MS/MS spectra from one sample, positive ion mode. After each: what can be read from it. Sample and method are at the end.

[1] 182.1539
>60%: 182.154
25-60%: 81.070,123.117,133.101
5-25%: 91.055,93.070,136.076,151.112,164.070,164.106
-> Composition C11H20NO+; not identified further. RT 151 s.
Peaks: 182.154 = precursor; 151.112 = C10H15O+; 133.101 = C10H13+; 123.117 = C9H15+; 93.070 = C7H9+; 91.055 = C7H7+; 81.070 = C6H9+

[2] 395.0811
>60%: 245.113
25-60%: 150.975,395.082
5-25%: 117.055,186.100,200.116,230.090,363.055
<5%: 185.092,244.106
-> Not annotated. RT 158 s.

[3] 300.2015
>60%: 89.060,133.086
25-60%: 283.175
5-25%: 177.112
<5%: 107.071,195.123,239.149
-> C12H26O7, seen as [M+NH4]+; assigned to Hexaethylene glycol, OCCOCCOCCOCCOCCOCCO. Class: Organooxygen compounds. RT 177 s.
Structure candidates for C12H26O7 [M+NH4]+, most likely first: 0.95 Hexaethylene glycol, OCCOCCOCCOCCOCCOCCO; 0.05 not listed
Peaks: 283.175 = C12H27O7+; 133.086 = C6H13O3+; 89.060 = C4H9O2+

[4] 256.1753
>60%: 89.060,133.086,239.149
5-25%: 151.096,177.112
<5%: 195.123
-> C10H22O6, seen as [M+NH4]+; assigned to pentaethylene glycol, OCCOCCOCCOCCOCCO. Class: Organooxygen compounds. RT 152 s.
Structure candidates for C10H22O6 [M+NH4]+, most likely first: 0.91 pentaethylene glycol, OCCOCCOCCOCCOCCO; 0.09 not listed
Peaks: 239.149 = C10H23O6+; 195.123 = C8H19O5+; 177.112 = C8H17O4+; 151.096 = C6H15O4+; 133.086 = C6H13O3+; 89.060 = C4H9O2+

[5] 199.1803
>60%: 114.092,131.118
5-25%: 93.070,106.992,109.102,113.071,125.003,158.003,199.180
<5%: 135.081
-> Ion C11H23N2O+, likely [M+H]+ of C11H22N2O; structure open. RT 141 s.
Structure candidates for C11H22N2O [M+H]+, most likely first: 0.16 CC(=O)NCCCCNC1CCCC1; 0.84 not listed
Peaks: 199.180 = precursor; 131.118 = C6H15N2O+; 114.092 = C6H12NO+; 113.071 = C5H9N2O+; 109.102 = C8H13+; 93.070 = C7H9+

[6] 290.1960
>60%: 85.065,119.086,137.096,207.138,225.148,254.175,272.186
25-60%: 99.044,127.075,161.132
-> Composition C14H28NO5+; not identified further. RT 134 s.
Peaks: 272.186 = C14H26NO4+; 254.175 = C14H24NO3+; 225.148 = C13H21O3+; 207.138 = C13H19O2+; 161.132 = C12H17+; 137.096 = C9H13O+; 127.075 = C7H11O2+; 119.086 = C9H11+; 99.044 = C5H7O2+; 85.065 = C5H9O+

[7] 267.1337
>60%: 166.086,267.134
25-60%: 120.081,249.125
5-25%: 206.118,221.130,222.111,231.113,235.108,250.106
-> Ion C13H19N2O4+, likely [M+H]+ of C13H18N2O4; structure open. Class: Carboxylic acids and derivatives. RT 150 s.
Peaks: 267.134 = precursor; 235.108 = C12H15N2O3+; 231.113 = C13H15N2O2+; 221.130 = C12H17N2O2+; 206.118 = C12H16NO2+; 166.086 = C9H12NO2+; 120.081 = C8H10N+

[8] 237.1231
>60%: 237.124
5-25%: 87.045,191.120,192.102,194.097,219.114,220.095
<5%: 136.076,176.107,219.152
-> Composition C12H17N2O3+; not identified further. RT 139 s.
Peaks: 237.124 = precursor; 192.102 = C11H14NO2+; 176.107 = C11H14NO+; 136.076 = C8H10NO+; 87.045 = C4H7O2+

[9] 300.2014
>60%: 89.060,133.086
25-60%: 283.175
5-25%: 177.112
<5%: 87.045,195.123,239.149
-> C12H26O7, seen as [M+NH4]+; assigned to Hexaethylene glycol, OCCOCCOCCOCCOCCOCCO. Class: Organooxygen compounds. RT 171 s.
Structure candidates for C12H26O7 [M+NH4]+, most likely first: 0.95 Hexaethylene glycol, OCCOCCOCCOCCOCCOCCO; 0.05 not listed
Peaks: 283.175 = C12H27O7+; 133.086 = C6H13O3+; 89.060 = C4H9O2+

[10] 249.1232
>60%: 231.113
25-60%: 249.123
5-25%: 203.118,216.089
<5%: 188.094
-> Composition C13H17N2O3+; not identified further. RT 176 s.
Peaks: 249.123 = precursor; 231.113 = C13H15N2O2+; 203.118 = C12H15N2O+

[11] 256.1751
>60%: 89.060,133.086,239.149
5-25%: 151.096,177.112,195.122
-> C10H22O6, seen as [M+NH4]+; assigned to pentaethylene glycol, OCCOCCOCCOCCOCCO. Class: Organooxygen compounds. RT 140 s.
Structure candidates for C10H22O6 [M+NH4]+, most likely first: 0.91 pentaethylene glycol, OCCOCCOCCOCCOCCO; 0.09 not listed
Peaks: 239.149 = C10H23O6+; 195.122 = C8H19O5+; 177.112 = C8H17O4+; 151.096 = C6H15O4+; 133.086 = C6H13O3+; 89.060 = C4H9O2+

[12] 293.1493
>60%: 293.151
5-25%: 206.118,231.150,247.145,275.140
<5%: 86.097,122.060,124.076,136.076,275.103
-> Composition C15H21N2O4+; not identified further. RT 169 s.
Peaks: 293.151 = precursor; 275.140 = C15H19N2O3+; 247.145 = C14H19N2O2+; 231.150 = C14H19N2O+; 206.118 = C12H16NO2+; 136.076 = C8H10NO+; 124.076 = C7H10NO+; 122.060 = C7H8NO+; 86.097 = C5H12N+

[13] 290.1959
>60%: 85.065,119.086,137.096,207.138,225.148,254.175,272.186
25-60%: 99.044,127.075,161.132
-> Composition C14H28NO5+; not identified further. RT 146 s.
Peaks: 272.186 = C14H26NO4+; 254.175 = C14H24NO3+; 225.148 = C13H21O3+; 207.138 = C13H19O2+; 161.132 = C12H17+; 137.096 = C9H13O+; 127.075 = C7H11O2+; 119.086 = C9H11+; 99.044 = C5H7O2+; 85.065 = C5H9O+

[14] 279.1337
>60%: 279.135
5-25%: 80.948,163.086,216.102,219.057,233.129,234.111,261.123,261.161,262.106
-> Composition C14H19N2O4+; not identified further. RT 156 s.
Peaks: 279.135 = precursor; 261.123 = C14H17N2O3+; 233.129 = C13H17N2O2+; 216.102 = C13H14NO2+; 163.086 = C9H11N2O+

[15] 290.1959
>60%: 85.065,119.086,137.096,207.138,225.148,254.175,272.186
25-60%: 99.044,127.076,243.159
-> Composition C14H28NO5+; not identified further. RT 152 s.
Peaks: 272.186 = C14H26NO4+; 254.175 = C14H24NO3+; 243.159 = C13H23O4+; 225.148 = C13H21O3+; 207.138 = C13H19O2+; 137.096 = C9H13O+; 127.076 = C7H11O2+; 119.086 = C9H11+; 99.044 = C5H7O2+; 85.065 = C5H9O+

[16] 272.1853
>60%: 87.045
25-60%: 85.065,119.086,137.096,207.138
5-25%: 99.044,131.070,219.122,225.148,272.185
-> Tentative composition C14H26NO4+. RT 135 s.
Peaks: 272.185 = precursor; 225.148 = C13H21O3+; 207.138 = C13H19O2+; 137.096 = C9H13O+; 131.070 = C6H11O3+; 119.086 = C9H11+; 99.044 = C5H7O2+; 87.045 = C4H7O2+; 85.065 = C5H9O+

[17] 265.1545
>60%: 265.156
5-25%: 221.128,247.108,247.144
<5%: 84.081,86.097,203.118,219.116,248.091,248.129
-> Composition C14H21N2O3+; not identified further. RT 158 s.
Peaks: 265.156 = precursor; 248.129 = C14H18NO3+; 247.144 = C14H19N2O2+; 221.128 = C12H17N2O2+; 203.118 = C12H15N2O+; 86.097 = C5H12N+; 84.081 = C5H10N+

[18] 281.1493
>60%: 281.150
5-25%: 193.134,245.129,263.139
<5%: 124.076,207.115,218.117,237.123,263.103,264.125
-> Composition C14H21N2O4+; not identified further. RT 136 s.
Peaks: 281.150 = precursor; 263.139 = C14H19N2O3+; 245.129 = C14H17N2O2+; 237.123 = C12H17N2O3+; 193.134 = C11H17N2O+; 124.076 = C7H10NO+

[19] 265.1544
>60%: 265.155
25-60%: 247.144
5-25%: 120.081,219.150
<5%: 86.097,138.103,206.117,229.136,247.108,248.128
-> Composition C14H21N2O3+; not identified further. Class: Carboxylic acids and derivatives. RT 178 s.
Peaks: 265.155 = precursor; 248.128 = C14H18NO3+; 247.144 = C14H19N2O2+; 219.150 = C13H19N2O+; 206.117 = C12H16NO2+; 120.081 = C8H10N+; 86.097 = C5H12N+

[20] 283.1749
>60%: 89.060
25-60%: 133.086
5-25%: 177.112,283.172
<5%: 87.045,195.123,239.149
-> C12H26O7, seen as [M+H]+. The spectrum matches Hexaethylene glycol, OCCOCCOCCOCCOCCOCCO (MSI level 2). Compound class: Organic oxygen compounds / Organooxygen compounds. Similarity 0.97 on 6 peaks. RT 177 s.
Peaks: 239.149 = C10H23O6+; 195.123 = C8H19O5+; 177.112 = C8H17O4+; 133.086 = C6H13O3+; 89.060 = C4H9O2+; 87.045 = C4H7O2+

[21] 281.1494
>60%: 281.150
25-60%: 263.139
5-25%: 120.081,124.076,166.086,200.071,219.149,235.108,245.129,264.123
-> Tentative composition C14H21N2O4+. RT 151 s.
Peaks: 281.150 = precursor; 264.123 = C14H18NO4+; 263.139 = C14H19N2O3+; 245.129 = C14H17N2O2+; 235.108 = C12H15N2O3+; 219.149 = C13H19N2O+; 200.071 = C12H10NO2+; 166.086 = C9H12NO2+; 124.076 = C7H10NO+; 120.081 = C8H10N+

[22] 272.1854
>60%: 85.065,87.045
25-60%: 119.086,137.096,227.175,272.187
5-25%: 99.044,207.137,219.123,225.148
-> Tentative composition C14H26NO4+. RT 153 s.
Peaks: 272.187 = precursor; 225.148 = C13H21O3+; 207.137 = C13H19O2+; 137.096 = C9H13O+; 119.086 = C9H11+; 99.044 = C5H7O2+; 87.045 = C4H7O2+; 85.065 = C5H9O+

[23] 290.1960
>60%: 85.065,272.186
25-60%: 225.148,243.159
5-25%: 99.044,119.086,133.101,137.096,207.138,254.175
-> Composition C14H28NO5+; not identified further. RT 162 s.
Peaks: 272.186 = C14H26NO4+; 254.175 = C14H24NO3+; 243.159 = C13H23O4+; 225.148 = C13H21O3+; 207.138 = C13H19O2+; 137.096 = C9H13O+; 133.101 = C10H13+; 119.086 = C9H11+; 99.044 = C5H7O2+; 85.065 = C5H9O+

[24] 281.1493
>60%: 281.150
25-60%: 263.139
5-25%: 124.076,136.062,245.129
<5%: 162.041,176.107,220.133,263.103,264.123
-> Tentative composition C14H21N2O4+. RT 145 s.
Peaks: 281.150 = precursor; 264.123 = C14H18NO4+; 263.139 = C14H19N2O3+; 245.129 = C14H17N2O2+; 220.133 = C13H18NO2+; 176.107 = C11H14NO+; 136.062 = C4H10NO4+; 124.076 = C7H10NO+

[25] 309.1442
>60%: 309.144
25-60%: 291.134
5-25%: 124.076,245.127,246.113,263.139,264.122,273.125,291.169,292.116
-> Composition C15H21N2O5+; not identified further. RT 175 s.
Peaks: 309.144 = precursor; 291.134 = C15H19N2O4+; 273.125 = C15H17N2O3+; 263.139 = C14H19N2O3+; 246.113 = C14H16NO3+; 124.076 = C7H10NO+

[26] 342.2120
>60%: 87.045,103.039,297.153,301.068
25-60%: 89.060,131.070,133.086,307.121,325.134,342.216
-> Ion C14H32NO8+, likely [M+NH4]+ of C14H28O8; structure open. RT 179 s.
Peaks: 342.216 = precursor; 133.086 = C6H13O3+; 131.070 = C6H11O3+; 103.039 = C4H7O3+; 89.060 = C4H9O2+; 87.045 = C4H7O2+

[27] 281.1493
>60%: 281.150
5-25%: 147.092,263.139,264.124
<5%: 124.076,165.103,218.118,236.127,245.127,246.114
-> Composition C14H21N2O4+; not identified further. RT 170 s.
Peaks: 281.150 = precursor; 264.124 = C14H18NO4+; 263.139 = C14H19N2O3+; 246.114 = C14H16NO3+; 218.118 = C13H16NO2+; 165.103 = C9H13N2O+; 147.092 = C9H11N2+; 124.076 = C7H10NO+

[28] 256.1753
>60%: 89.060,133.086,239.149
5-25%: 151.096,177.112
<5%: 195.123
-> C10H22O6, seen as [M+NH4]+; assigned to pentaethylene glycol, OCCOCCOCCOCCOCCO. Class: Organooxygen compounds. RT 146 s.
Structure candidates for C10H22O6 [M+NH4]+, most likely first: 0.91 pentaethylene glycol, OCCOCCOCCOCCOCCO; 0.09 not listed
Peaks: 239.149 = C10H23O6+; 195.123 = C8H19O5+; 177.112 = C8H17O4+; 151.096 = C6H15O4+; 133.086 = C6H13O3+; 89.060 = C4H9O2+

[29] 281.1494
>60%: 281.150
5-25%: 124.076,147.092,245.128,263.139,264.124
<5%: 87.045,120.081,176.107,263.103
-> Tentative composition C14H21N2O4+. RT 165 s.
Peaks: 281.150 = precursor; 264.124 = C14H18NO4+; 263.139 = C14H19N2O3+; 176.107 = C11H14NO+; 147.092 = C9H11N2+; 124.076 = C7H10NO+; 120.081 = C8H10N+; 87.045 = C4H7O2+

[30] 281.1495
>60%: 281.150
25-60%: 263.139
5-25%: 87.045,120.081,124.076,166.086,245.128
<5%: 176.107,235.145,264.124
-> Tentative composition C14H21N2O4+. RT 157 s.
Peaks: 281.150 = precursor; 264.124 = C14H18NO4+; 263.139 = C14H19N2O3+; 245.128 = C14H17N2O2+; 235.145 = C13H19N2O2+; 176.107 = C11H14NO+; 166.086 = C9H12NO2+; 124.076 = C7H10NO+; 120.081 = C8H10N+; 87.045 = C4H7O2+

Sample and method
Source given for the study: environmental samples
Instrument: Q Exactive
Preparation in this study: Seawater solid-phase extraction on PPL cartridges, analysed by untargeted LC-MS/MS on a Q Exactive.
Material: coastal sea water DOM
Extract: PPL solid-phase extraction
Dataset: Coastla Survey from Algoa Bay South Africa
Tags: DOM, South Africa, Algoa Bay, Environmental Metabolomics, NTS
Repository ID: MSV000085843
